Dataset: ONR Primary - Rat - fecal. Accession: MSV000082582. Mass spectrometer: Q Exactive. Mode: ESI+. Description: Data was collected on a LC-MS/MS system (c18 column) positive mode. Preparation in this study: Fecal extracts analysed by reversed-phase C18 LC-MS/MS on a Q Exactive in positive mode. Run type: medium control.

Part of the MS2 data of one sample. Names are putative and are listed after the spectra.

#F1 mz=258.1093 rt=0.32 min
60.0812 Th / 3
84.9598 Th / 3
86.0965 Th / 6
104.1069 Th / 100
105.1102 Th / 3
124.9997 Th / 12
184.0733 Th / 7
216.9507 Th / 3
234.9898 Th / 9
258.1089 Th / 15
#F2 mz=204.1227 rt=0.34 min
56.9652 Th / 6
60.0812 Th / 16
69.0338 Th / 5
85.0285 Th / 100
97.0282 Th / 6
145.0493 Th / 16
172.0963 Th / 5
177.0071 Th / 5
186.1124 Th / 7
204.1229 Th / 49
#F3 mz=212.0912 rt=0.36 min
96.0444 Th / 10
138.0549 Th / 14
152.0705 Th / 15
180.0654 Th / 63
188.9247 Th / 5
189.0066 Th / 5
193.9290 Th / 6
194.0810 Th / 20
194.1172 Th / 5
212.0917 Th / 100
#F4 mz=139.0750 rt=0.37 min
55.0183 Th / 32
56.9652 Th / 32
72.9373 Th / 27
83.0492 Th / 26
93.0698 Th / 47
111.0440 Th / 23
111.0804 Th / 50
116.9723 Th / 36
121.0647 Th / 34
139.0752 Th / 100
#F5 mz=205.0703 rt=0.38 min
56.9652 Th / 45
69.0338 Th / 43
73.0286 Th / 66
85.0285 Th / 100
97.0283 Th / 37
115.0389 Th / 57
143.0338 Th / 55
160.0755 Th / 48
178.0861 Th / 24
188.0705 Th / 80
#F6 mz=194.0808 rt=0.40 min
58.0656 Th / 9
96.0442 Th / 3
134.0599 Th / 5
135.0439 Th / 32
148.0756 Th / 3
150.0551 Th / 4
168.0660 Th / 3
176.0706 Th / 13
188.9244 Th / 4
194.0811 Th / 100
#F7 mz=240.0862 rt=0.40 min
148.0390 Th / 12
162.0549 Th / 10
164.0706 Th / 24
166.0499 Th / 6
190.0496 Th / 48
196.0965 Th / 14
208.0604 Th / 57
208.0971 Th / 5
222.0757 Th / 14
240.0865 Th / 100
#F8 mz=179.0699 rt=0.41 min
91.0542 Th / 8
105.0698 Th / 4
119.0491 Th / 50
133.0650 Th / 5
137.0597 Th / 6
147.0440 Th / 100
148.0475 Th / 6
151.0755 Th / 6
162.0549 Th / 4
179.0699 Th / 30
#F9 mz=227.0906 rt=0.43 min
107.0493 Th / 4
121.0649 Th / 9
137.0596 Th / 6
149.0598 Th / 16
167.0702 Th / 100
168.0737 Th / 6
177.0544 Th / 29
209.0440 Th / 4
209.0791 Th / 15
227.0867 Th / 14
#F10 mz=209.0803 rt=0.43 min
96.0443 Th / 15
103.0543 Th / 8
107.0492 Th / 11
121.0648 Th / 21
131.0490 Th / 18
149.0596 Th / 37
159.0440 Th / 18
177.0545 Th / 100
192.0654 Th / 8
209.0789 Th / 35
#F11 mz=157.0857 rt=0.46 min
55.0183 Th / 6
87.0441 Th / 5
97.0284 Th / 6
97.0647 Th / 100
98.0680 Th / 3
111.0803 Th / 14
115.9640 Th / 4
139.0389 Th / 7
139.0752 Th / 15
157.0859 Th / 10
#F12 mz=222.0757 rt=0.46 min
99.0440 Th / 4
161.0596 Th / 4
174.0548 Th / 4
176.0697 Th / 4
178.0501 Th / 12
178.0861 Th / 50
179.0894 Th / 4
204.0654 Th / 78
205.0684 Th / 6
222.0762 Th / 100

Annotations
F1 (258.1093): [M]+, C8H21NO6P, P(=O)(O)(OCC[N+](C)(C)C)OCC(O)CO, Glycero-3-phosphocholine [level 2].
Assigned peaks: 60.0812 = C3H10N+ loss of C5H11O6P | 86.0965 = C5H12N+ loss of C3H9O6P | 104.1069 = C5H14NO+ loss of C3H7O5P | 124.9997 = C2H6O4P+ loss of C6H15NO2 | 184.0733 = C5H15NO4P+ loss of C3H6O2 | 258.1089 = precursor
F2 (204.1227): The ion is C9H18NO4+.
Assigned peaks: 60.0812 = C3H10N+ loss of C6H8O4 | 69.0338 = C4H5O+ loss of C5H13NO3 | 85.0285 = C4H5O2+ loss of C5H13NO2 | 97.0282 = C5H5O2+ loss of C4H13NO2 | 145.0493 = C6H9O4+ loss of C3H9N | 172.0963 = C8H14NO3+ loss of CH4O | 186.1124 = C9H16NO3+ loss of H2O | 204.1229 = precursor
F3 (212.0912): The ion is C10H14NO4+.
Assigned peaks: 96.0444 = C5H6NO+ loss of C5H8O3 | 138.0549 = C7H8NO2+ loss of C3H6O2 | 152.0705 = C8H10NO2+ loss of C2H4O2 | 180.0654 = C9H10NO3+ loss of CH4O | 194.0810 = C10H12NO3+ loss of H2O | 212.0917 = precursor
F4 (139.0750): The ion is C8H11O2+.
Assigned peaks: 55.0183 = C3H3O+ loss of C5H8O | 83.0492 = C5H7O+ loss of C3H4O | 93.0698 = C7H9+ loss of CH2O2 | 111.0440 = C6H7O2+ loss of C2H4 | 111.0804 = C7H11O+ loss of CO | 121.0647 = C8H9O+ loss of H2O | 139.0752 = precursor
F5 (205.0703): The ion is C8H13O6+.
Assigned peaks: 69.0338 = C4H5O+ loss of C4H8O5 | 73.0286 = C3H5O2+ loss of C5H8O4 | 85.0285 = C4H5O2+ loss of C4H8O4 | 97.0283 = C5H5O2+ loss of C3H8O4 | 115.0389 = C5H7O3+ loss of C3H6O3 | 143.0338 = C6H7O4+ loss of C2H6O2
F6 (194.0808): The ion is C10H12NO3+.
Assigned peaks: 58.0656 = C3H8N+ loss of C7H4O3 | 96.0442 = C5H6NO+ loss of C5H6O2 | 134.0599 = C8H8NO+ loss of C2H4O2 | 135.0439 = C8H7O2+ loss of C2H5NO | 148.0756 = C9H10NO+ loss of CH2O2 | 150.0551 = C8H8NO2+ loss of C2H4O | 168.0660 = C8H10NO3+ loss of C2H2 | 176.0706 = C10H10NO2+ loss of H2O | 194.0811 = precursor
F7 (240.0862): Likely formula C11H13NO5 ([M+H]+, ion C11H14NO5+).
Assigned peaks: 148.0390 = C8H6NO2+ loss of C3H8O3 | 162.0549 = C9H8NO2+ loss of C2H6O3 | 164.0706 = C9H10NO2+ loss of C2H4O3 | 166.0499 = C8H8NO3+ loss of C3H6O2 | 190.0496 = C10H8NO3+ loss of CH6O2 | 196.0965 = C10H14NO3+ loss of CO2 | 208.0604 = C10H10NO4+ loss of CH4O | 222.0757 = C11H12NO4+ loss of H2O | 240.0865 = precursor
F8 (179.0699): The ion is C10H11O3+. Class: Cinnamic acids and derivatives.
Assigned peaks: 91.0542 = C7H7+ loss of C3H4O3 | 105.0698 = C8H9+ loss of C2H2O3 | 119.0491 = C8H7O+ loss of C2H4O2 | 133.0650 = C9H9O+ loss of CH2O2 | 137.0597 = C8H9O2+ loss of C2H2O | 147.0440 = C9H7O2+ loss of CH4O | 151.0755 = C9H11O2+ loss of CO | 179.0699 = precursor
F9 (227.0906): Likely formula C11H14O5 ([M+H]+, ion C11H15O5+).
Assigned peaks: 121.0649 = C8H9O+ loss of C3H6O4 | 137.0596 = C8H9O2+ loss of C3H6O3 | 149.0598 = C9H9O2+ loss of C2H6O3 | 167.0702 = C9H11O3+ loss of C2H4O2 | 177.0544 = C10H9O3+ loss of CH6O2
F10 (209.0803): The ion is C11H13O4+. Possibly an in-source product of F9.
Assigned peaks: 103.0543 = C8H7+ loss of C3H6O4 | 107.0492 = C7H7O+ loss of C4H6O3 | 121.0648 = C8H9O+ loss of C3H4O3 | 131.0490 = C9H7O+ loss of C2H6O3 | 149.0596 = C9H9O2+ loss of C2H4O2 | 159.0440 = C10H7O2+ loss of CH6O2 | 177.0545 = C10H9O3+ loss of CH4O | 209.0789 = precursor
F11 (157.0857): The ion is C8H13O3+.
Assigned peaks: 55.0183 = C3H3O+ loss of C5H10O2 | 87.0441 = C4H7O2+ loss of C4H6O | 97.0284 = C5H5O2+ loss of C3H8O | 97.0647 = C6H9O+ loss of C2H4O2 | 111.0803 = C7H11O+ loss of CH2O2 | 139.0752 = C8H11O2+ loss of H2O | 157.0859 = precursor
F12 (222.0757): The ion is C11H12NO4+.
Assigned peaks: 99.0440 = C5H7O2+ loss of C6H5NO2 | 161.0596 = C10H9O2+ loss of CH3NO2 | 174.0548 = C10H8NO2+ loss of CH4O2 | 176.0697 = C10H10NO2+ loss of CH2O2 | 178.0501 = C9H8NO3+ loss of C2H4O | 178.0861 = C10H12NO2+ loss of CO2 | 204.0654 = C11H10NO3+ loss of H2O | 222.0762 = precursor
